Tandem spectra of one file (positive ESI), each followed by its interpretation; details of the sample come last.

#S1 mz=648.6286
81.069   155
106.086   91 [C4H12NO2+]
125.097   91 [C8H13O+]
133.062   116
149.106   103
184.084   102
187.082   100
248.140   97
252.268   91 [C17H34N+]
253.272   118
254.280   94
262.256   140
264.153   91
264.269   999
265.274   172
282.279   499 [C18H36NO+]
292.291   155
312.348   109
335.291   97
337.372   94
357.241   97
440.372   102
467.408   152
506.542   103
508.461   152
632.630   104
633.626   155
646.636   309
Head-group and chain ions give ceramide: Cer 18:1;O2/24:1, C42H81NO3, [M+H]+. tR 9.6 min.

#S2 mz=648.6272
97.100   98
101.075   79
105.071   70 [C8H9+]
124.081   76
147.117   91 [C11H15+]
182.118   72 [C10H16NO2+]
184.071   76
185.076   77
245.116   74
245.178   71
245.228   88 [C18H29+]
252.270   311 [C17H34N+]
262.254   161 [C18H32N+]
263.866   74
264.268   999
265.275   205
280.266   106
282.280   396 [C18H36NO+]
292.305   77
312.323   89
368.358   90
368.387   73
480.544   73
509.478   71
630.613   74
632.626   148
646.567   78
646.632   178
Head-group and chain ions give ceramide: Cer 18:1;O2/24:1, C42H81NO3, [M+H]+. tR 10.1 min.

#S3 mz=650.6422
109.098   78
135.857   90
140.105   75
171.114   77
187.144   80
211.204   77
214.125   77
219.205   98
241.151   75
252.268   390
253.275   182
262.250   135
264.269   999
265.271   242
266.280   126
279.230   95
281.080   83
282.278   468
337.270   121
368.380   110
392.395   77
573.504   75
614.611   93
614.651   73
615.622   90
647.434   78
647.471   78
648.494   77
Cer 18:1;O2/24:0, C42H83NO3, [M+H]+; ceramide by its class-specific fragments. tR 10.2 min.

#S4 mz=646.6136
95.093   78
111.117   71 [C8H15+]
117.077   87
125.082   63
137.128   61
173.140   75
183.061   60
189.173   60
246.121   60
252.268   134 [C17H34N+]
262.253   89 [C18H32N+]
264.270   999
265.269   177
280.270   58
282.279   195 [C18H36NO+]
282.341   68
310.236   59
347.173   81
357.342   73
475.292   80
597.494   59
629.589   68 [C42H77O3+]
631.608   91
632.625   84
643.447   59
643.541   86
644.532   88
644.574   136
Cer 18:1;O2/24:2, C42H79NO3, [M+H]+; ceramide by its class-specific fragments. tR 10.7 min.

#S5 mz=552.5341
85.103   52
106.072   40
139.151   40
199.107   47
238.255   44
250.255   73
252.269   137 [C17H34N+]
264.270   732
265.271   207
268.263   82 [C17H34NO+]
270.216   42
270.282   62
270.326   49
271.287   62
278.285   93 [C19H36N+]
282.278   114
311.297   80
324.228   50
364.192   42
421.237   49
441.224   70
451.517   40
464.380   41
497.279   248
498.276   190
534.519   55
535.534   55
550.632   999
Level 3: Cer 18:1;O2/17:0 | C35H69NO3 | [M+H]+. tR 10.9 min.

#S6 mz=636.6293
101.069   162
125.093   164
183.177   166
197.189   93
212.207   94
213.102   93
252.273   202
256.231   86
264.269   999
265.274   343
266.288   112
267.281   85
268.298   94
269.315   97
277.152   87
282.281   335 [C18H36NO+]
282.335   98
313.220   97
440.277   86
495.439   365
496.445   166
604.596   97
618.639   226
633.237   94
634.453   83
634.502   98
634.607   119
634.703   93
ceramide; Cer 18:1;O2/23:0; C41H81NO3; [M+H]+. tR 11.1 min.

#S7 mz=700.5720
184.073   308
191.180   69 [C14H23+]
211.206   71 [C14H27O+]
214.134   77
239.236   63
252.267   126
253.269   93
264.268   999
265.272   367
282.279   233 [C18H36NO+]
307.149   63
335.215   74
337.278   72
339.295   69
362.241   65
376.864   79
402.372   69
502.495   199
520.502   272 [C38H64+•]
521.517   104
565.468   76 [C31H65O8+]
603.562   68
605.549   80 [C39H73O4+]
682.556   79
682.639   65
696.639   66
697.503   75
700.564   76
hexosylceramide; HexCer 18:1;O2/16:0; C40H77NO8; [M+H]+. tR 11.2 min.

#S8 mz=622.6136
81.067   67
93.065   50
96.082   57
101.076   61
123.113   106
131.108   60
147.139   64 [C8H19O2+]
149.133   51 [C11H17+]
161.204   65
173.156   50
215.203   57
223.064   130
252.268   117
257.196   66
264.268   999
264.318   81
265.274   388
266.280   78
271.234   96
282.280   259 [C18H36NO+]
354.366   51
359.031   76
579.454   51
604.600   132
605.610   54
619.458   66
620.532   100
620.604   72
Level 3: Cer 18:1;O2/22:0 | C40H79NO3 | [M+H]+. tR 11.6 min.

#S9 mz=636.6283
122.103   99
154.126   94
177.168   115
187.147   90
237.219   94
250.249   108
252.269   162 [C17H34N+]
253.273   88
264.271   999
265.273   234
265.311   88
266.252   182
282.282   300
283.282   173
290.204   99
298.292   96
320.271   97
337.271   90
436.358   107
458.415   90
510.570   94
596.533   157
600.614   121
618.617   162 [C41H80NO2+]
633.348   129
633.605   97
633.637   99
634.592   239
Level 3: Cer 18:1;O2/23:0 | C41H81NO3 | [M+H]+. tR 11.6 min.

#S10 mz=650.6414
97.098   58
111.088   51
111.115   53
122.111   56
212.114   54
238.233   63
252.270   192 [C17H34N+]
262.249   64
264.269   999
265.271   420
266.270   85
268.298   54
277.221   84
282.279   206 [C18H36NO+]
283.280   52
293.299   72
327.209   52
351.188   55
416.295   51
509.456   56
517.454   51
522.569   54
523.563   51
536.583   56
615.514   90
630.620   82
632.633   97 [C42H82NO2+]
648.617   66
Cer 18:1;O2/24:0, C42H83NO3, [M+H]+; ceramide by its class-specific fragments. tR 12.1 min.

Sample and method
Species named by the depositors: Homo sapiens
Acquired on: maXis
Food sample: FF13
Material: fermented food
Study: CF Sputum vs. Food
Accession: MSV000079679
